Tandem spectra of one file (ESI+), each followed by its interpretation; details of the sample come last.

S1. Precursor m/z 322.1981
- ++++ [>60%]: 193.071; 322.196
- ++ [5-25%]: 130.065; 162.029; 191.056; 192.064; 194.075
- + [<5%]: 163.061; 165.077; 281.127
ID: The ion is C16H29NNaO4+. This ion alone may not settle the call. Elutes at 258 s.

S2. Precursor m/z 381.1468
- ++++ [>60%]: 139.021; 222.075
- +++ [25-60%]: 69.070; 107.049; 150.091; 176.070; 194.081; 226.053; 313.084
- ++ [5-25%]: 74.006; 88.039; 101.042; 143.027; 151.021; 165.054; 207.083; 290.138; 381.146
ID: Main product ions: 313.084 C13H17N2O5S+, 222.075 C11H12NO4+, 139.021 C7H7OS+, 107.049 C7H7O+. Likely formula C18H24N2O5S ([M+H]+, ion C18H25N2O5S+). Likely class: Carboxylic acids and derivatives. Elutes at 279 s.

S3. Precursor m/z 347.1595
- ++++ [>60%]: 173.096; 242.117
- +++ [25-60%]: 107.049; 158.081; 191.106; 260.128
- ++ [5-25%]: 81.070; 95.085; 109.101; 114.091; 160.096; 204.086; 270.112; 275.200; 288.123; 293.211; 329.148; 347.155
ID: Fragment formulas: 260.128 C15H18NO3+, 242.117 C15H16NO2+, 173.096 C12H13O+, 158.081 C7H12NO3+. Best ion formula, uncertain: C18H23N2O5+. Elutes at 275 s.

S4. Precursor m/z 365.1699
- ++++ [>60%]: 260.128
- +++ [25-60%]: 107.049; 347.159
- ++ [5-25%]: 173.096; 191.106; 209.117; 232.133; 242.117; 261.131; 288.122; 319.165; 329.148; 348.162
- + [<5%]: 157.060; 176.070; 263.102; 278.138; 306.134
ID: Main product ions: 347.159 C18H23N2O5+, 260.128 C15H18NO3+, 107.049 C7H7O+. The ion is C18H25N2O6+. Likely class: Carboxylic acids and derivatives. Elutes at 250 s.

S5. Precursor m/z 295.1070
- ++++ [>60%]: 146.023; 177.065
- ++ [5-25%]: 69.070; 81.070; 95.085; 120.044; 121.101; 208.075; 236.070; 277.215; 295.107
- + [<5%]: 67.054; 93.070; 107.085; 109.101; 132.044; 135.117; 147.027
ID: Peaks explained: 177.065 C9H9N2O2+, 120.044 C7H6NO+. C17H14N2O3, [M+H]+: cyclopenin or an isomer (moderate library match). O1C(c2ccccc2)C12C(=O)Nc1ccccc1C(=O)N2C. (Organoheterocyclic compounds / Benzodiazepines). Elutes at 268 s.

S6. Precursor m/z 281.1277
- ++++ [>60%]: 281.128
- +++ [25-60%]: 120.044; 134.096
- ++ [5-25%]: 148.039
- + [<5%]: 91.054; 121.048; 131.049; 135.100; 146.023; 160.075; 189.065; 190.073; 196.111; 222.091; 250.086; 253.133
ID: Fragments: 134.096 C9H12N+, 120.044 C7H6NO+. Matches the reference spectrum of cyclopeptine. Formula C17H16N2O2, ion [M+H]+, structure O=C1Nc2ccccc2C(=O)N(C)C1Cc1ccccc1. Compound class: Organoheterocyclic compounds > Benzodiazepines. Elutes at 260 s.

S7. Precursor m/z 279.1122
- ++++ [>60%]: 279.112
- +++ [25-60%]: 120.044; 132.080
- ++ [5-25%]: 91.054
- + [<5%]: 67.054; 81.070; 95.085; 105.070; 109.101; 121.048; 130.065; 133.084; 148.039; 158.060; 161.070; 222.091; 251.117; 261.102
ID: Diagnostic: 91.054 benzyl/tropylium. Level 2: 3-benzylidene-4-methyl-1H-1,4-benzodiazepine-2,5-dione | C17H14N2O2 | [M+H]+ | CN1C(=O)c2ccccc2NC(=O)C1=Cc1ccccc1. Compound class: Organoheterocyclic compounds > Benzodiazepines. Elutes at 268 s.

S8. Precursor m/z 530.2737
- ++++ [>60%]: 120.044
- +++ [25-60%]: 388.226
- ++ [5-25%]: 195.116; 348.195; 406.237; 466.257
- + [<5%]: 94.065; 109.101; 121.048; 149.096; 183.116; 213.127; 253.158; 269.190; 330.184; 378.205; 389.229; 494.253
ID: Fragment formulas: 388.226 C26H30NO2+, 120.044 C7H6NO+. The ion is C29H40NO8+. Elutes at 278 s.

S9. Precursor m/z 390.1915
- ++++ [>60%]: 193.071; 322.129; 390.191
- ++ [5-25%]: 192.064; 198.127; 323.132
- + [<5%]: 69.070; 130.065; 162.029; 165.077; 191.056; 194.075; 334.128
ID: Fragment formulas: 322.129 C17H16N5O2+, 198.127 C14H16N+, 193.071 C8H9N4O2+, 191.056 C8H7N4O2+, 162.029 C7H4N3O2+, 130.065 C9H8N+. Neutral formula C22H23N5O2 ([M+H]+); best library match Roquefortine C, SMILES C=CC(C)(C)C12CC3C(O)=NC(=Cc4cnc[nH]4)C(=O)N3C1Nc1ccccc12. (Organoheterocyclic compounds / Indoles and derivatives). Elutes at 258 s.

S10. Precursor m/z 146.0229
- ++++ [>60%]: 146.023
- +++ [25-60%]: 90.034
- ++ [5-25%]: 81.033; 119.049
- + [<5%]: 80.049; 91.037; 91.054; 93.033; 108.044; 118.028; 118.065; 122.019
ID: Assigned ions: 118.028 C7H4NO+, 90.034 C6H4N+. The ion is C8H4NO2+. Elutes at 247 s.
Structure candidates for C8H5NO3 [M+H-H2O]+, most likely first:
0.30 2H-3,1-Benzoxazine-2,4(1H)-dione, O=c1[nH]c2ccccc2c(=O)o1
0.05 2-cyanatobenzoic acid, N#COc1ccccc1C(=O)O
0.04 2-isocyanatobenzoic acid, O=C=Nc1ccccc1C(=O)O
0.61 none of these

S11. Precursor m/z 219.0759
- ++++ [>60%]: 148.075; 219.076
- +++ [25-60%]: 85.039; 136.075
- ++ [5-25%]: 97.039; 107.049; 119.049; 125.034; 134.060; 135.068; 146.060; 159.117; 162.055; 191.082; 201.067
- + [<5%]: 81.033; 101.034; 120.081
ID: Peaks explained: 191.082 C10H11N2O2+, 162.055 C9H8NO2+, 148.075 C9H10NO+, 136.075 C8H10NO+, 134.060 C8H8NO+, 85.039 C3H5N2O+. The ion is C11H11N2O3+. Elutes at 266 s.

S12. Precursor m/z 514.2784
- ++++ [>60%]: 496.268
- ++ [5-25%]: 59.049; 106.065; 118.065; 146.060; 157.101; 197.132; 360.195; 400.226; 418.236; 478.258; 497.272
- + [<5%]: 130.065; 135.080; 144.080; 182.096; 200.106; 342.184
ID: Main product ions: 496.268 C29H38NO6+, 478.258 C29H36NO5+, 146.060 C9H8NO+, 118.065 C8H8N+. The ion is C29H40NO7+. Elutes at 249 s.

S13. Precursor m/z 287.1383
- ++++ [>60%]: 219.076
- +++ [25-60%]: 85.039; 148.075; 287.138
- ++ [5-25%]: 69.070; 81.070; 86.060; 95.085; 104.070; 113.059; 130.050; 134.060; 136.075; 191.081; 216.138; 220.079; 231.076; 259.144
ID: The ion is C16H19N2O3+. Elutes at 266 s.

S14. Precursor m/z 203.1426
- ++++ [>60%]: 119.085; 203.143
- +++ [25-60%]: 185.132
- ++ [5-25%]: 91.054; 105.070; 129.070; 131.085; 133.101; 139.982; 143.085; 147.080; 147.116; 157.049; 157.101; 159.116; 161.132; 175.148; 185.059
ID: Fragments: 185.132 C14H17+, 159.116 C12H15+, 119.085 C9H11+. The ion is C14H19O+. Elutes at 253 s.

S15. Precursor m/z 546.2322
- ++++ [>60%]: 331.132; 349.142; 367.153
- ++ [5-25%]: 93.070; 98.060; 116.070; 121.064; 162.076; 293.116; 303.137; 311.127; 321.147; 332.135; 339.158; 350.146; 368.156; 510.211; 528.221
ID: Main product ions: 367.153 C22H23O5+, 349.142 C22H21O4+, 339.158 C21H23O4+, 116.070 C5H10NO2+. The ion is C28H36NO10+. Elutes at 273 s.

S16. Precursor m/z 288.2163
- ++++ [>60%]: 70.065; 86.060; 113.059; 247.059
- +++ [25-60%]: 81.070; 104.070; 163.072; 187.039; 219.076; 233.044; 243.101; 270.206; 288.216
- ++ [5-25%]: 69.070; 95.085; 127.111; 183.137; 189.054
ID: Fragment formulas: 270.206 C15H28NO3+, 113.059 C6H9O2+, 86.060 C4H8NO+, 70.065 C4H8N+. The ion is C15H30NO4+. Elutes at 270 s.

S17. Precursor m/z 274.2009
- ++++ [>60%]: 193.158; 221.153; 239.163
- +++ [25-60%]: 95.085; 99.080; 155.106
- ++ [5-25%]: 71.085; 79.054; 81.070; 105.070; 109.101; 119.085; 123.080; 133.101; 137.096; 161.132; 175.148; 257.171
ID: Fragments: 239.163 C14H23O3+, 221.153 C14H21O2+, 193.158 C13H21O+, 99.080 C6H11O+. The ion is C14H28NO4+. Likely class: Fatty Acyls. Elutes at 263 s.

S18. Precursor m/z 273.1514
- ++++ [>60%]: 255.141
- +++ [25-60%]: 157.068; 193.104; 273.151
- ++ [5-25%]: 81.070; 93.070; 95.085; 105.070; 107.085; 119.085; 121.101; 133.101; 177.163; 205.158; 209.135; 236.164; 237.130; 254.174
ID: Peaks explained: 255.141 C14H23O2S+, 193.104 C12H17S+, 157.068 C8H13OS+, 95.085 C7H11+, 93.070 C7H9+, 81.070 C6H9+. The ion is C14H25O3S+. Elutes at 276 s.

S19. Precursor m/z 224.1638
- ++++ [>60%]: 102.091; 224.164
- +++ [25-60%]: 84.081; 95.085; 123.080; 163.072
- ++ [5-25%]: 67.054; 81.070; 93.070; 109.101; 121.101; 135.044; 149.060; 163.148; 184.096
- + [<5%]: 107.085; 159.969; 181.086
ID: Fragments: 102.091 C5H12NO+, 84.081 C5H10N+. Likely formula C13H21NO2 ([M+H]+, ion C13H22NO2+). Elutes at 263 s.

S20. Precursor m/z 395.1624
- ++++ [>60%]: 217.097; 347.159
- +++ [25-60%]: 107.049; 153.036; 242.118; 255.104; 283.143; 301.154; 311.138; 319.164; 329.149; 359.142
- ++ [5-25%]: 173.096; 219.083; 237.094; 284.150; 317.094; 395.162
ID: Assigned ions: 347.159 C18H23N2O5+, 319.164 C17H23N2O4+, 217.097 C12H13N2O2+, 153.036 C8H9OS+. Likely formula C19H26N2O5S ([M+H]+, ion C19H27N2O5S+). Elutes at 250 s.

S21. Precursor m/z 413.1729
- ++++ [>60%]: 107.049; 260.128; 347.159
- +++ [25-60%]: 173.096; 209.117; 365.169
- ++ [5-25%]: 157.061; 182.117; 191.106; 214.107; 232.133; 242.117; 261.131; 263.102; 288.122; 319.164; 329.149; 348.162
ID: Fragments: 347.159 C18H23N2O5+, 260.128 C15H18NO3+, 173.096 C12H13O+, 107.049 C7H7O+. Likely formula C19H28N2O6S ([M+H]+, ion C19H29N2O6S+). Likely class: Carboxylic acids and derivatives. Elutes at 250 s.

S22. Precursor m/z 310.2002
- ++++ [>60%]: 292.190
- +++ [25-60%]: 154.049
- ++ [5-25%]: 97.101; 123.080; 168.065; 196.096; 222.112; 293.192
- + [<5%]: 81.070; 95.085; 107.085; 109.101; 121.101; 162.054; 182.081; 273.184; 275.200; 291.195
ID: Assigned ions: 292.190 C17H26NO3+, 222.112 C12H16NO3+, 196.096 C10H14NO3+, 168.065 C8H10NO3+, 154.049 C7H8NO3+, 97.101 C7H13+. Likely formula C17H27NO4 ([M+H]+, ion C17H28NO4+). Elutes at 261 s.
Structure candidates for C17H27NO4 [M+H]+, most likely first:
0.49 COn1ccc(O)c(C2C(C)CC(C)CC(C)(O)C2C)c1=O
0.03 CCC1C(c2c(O)ccn(O)c2=O)C(C)CC(C)CC1(C)O (in silico)
0.48 none of these

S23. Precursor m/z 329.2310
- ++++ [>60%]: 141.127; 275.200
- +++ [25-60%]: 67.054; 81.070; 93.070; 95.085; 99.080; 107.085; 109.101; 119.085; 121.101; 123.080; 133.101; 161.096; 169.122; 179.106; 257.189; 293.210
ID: Main product ions: 293.210 C18H29O3+, 275.200 C18H27O2+, 179.106 C11H15O2+, 161.096 C11H13O+, 141.127 C9H17O+, 81.070 C6H9+. The ion is C18H33O5+. Elutes at 256 s.

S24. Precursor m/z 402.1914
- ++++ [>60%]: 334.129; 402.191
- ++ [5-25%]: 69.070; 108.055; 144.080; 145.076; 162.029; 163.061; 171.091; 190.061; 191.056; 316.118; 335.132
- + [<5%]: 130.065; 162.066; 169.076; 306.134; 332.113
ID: Main product ions: 334.129 C18H16N5O2+, 171.091 C11H11N2+, 145.076 C9H9N2+, 144.080 C10H10N+, 108.055 C5H6N3+, 69.070 C5H9+. Likely formula C23H23N5O2 ([M+H]+, ion C23H24N5O2+). Elutes at 250 s.
Structure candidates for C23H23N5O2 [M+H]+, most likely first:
0.06 C=CC(C)(C)n1cnc(C=C2NC(=O)C3Cc4c([nH]c5ccccc45)CN3C2=O)c1 (in silico)
0.05 C=CC(C)(C)C12C=c3c(O)nc(=Cc4cnc[nH]4)c(=O)n3C1N(C)c1ccccc12 (in silico)
0.89 none of these

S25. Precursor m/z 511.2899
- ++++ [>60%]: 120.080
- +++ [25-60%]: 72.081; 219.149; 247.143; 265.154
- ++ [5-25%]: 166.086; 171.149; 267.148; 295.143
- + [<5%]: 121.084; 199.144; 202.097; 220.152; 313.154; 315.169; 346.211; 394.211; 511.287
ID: Fragments: 219.149 C13H19N2O+, 120.080 C8H10N+, 72.081 C4H10N+. Likely formula C28H38N4O5 ([M+H]+, ion C28H39N4O5+). Likely class: Polypeptides. Elutes at 276 s.
Structure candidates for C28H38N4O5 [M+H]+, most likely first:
0.20 CC(C)C(N)C(=O)NC(Cc1ccccc1)C(=O)NC(Cc1ccccc1)C(=O)NC(C(=O)O)C(C)C (in silico)
0.05 Bilaid A, CC(C)C(NC(=O)C(N)Cc1ccccc1)C(=O)NC(C(=O)NC(Cc1ccccc1)C(=O)O)C(C)C
0.75 none of these

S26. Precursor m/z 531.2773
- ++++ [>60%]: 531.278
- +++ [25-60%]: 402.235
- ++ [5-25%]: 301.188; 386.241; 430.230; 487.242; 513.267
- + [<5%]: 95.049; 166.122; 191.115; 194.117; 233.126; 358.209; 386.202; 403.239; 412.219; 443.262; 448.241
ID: Assigned ions: 513.267 C25H38N4NaO6+, 487.242 C24H36N2NaO7+, 430.230 C21H33N3NaO5+, 402.235 C20H33N3NaO4+, 386.241 C20H33N3NaO3+, 301.188 C16H26N2NaO2+. Likely formula C25H40N4O7 ([M+Na]+, ion C25H40N4NaO7+). Likely class: Carboxylic acids and derivatives. Elutes at 262 s.

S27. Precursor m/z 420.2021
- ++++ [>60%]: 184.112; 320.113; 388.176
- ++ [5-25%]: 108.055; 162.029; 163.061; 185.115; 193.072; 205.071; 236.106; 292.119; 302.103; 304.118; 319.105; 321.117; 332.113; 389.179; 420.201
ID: Fragment formulas: 388.176 C22H22N5O2+, 332.113 C18H14N5O2+, 320.113 C17H14N5O2+, 236.106 C16H14NO+, 184.112 C13H14N+, 162.029 C7H4N3O2+. Likely formula C23H25N5O3 ([M+H]+, ion C23H26N5O3+). Likely class: Indoles and derivatives. Elutes at 266 s.
Structure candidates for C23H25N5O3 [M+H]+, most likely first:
0.44 Roquefortine I, C=CC(C)(C)C12CC3(OC)C(=O)NC(=Cc4cnc[nH]4)C(=O)N3C1Nc1ccccc12
0.15 roquefortine F, C=CC(C)(C)C12CC3C(O)=NC(=Cc4c[nH]cn4)C(=O)N3C1N(OC)c1ccccc12
0.41 none of these

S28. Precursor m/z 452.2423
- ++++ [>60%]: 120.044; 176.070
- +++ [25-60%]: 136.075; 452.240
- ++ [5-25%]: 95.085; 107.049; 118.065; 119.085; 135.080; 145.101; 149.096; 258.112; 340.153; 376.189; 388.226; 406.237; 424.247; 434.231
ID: Fragment formulas: 434.231 C27H32NO4+, 176.070 C10H10NO2+, 149.096 C10H13O+, 136.075 C8H10NO+, 120.044 C7H6NO+, 119.085 C9H11+. The ion is C27H34NO5+. Elutes at 265 s.

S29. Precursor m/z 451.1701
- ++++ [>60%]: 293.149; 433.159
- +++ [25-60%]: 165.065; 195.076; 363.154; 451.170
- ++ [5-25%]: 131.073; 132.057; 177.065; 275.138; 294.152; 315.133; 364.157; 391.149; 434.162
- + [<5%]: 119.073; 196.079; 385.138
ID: Main product ions: 433.159 C21H25N2O8+, 363.154 C18H23N2O6+, 293.149 C15H21N2O4+, 195.076 C9H11N2O3+. Ion C21H27N2O9+; neutral C21H26N2O9, RDBE 10; structure open. Elutes at 270 s.

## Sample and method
Organism listed for the study: Alternaria
Acquired on: Q Exactive
Method: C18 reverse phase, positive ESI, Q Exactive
Time: 3 weeks
Extract: ethyl acetate
Material: fungal culture extract
Study: Chemical and Genetic Fungal Diversity
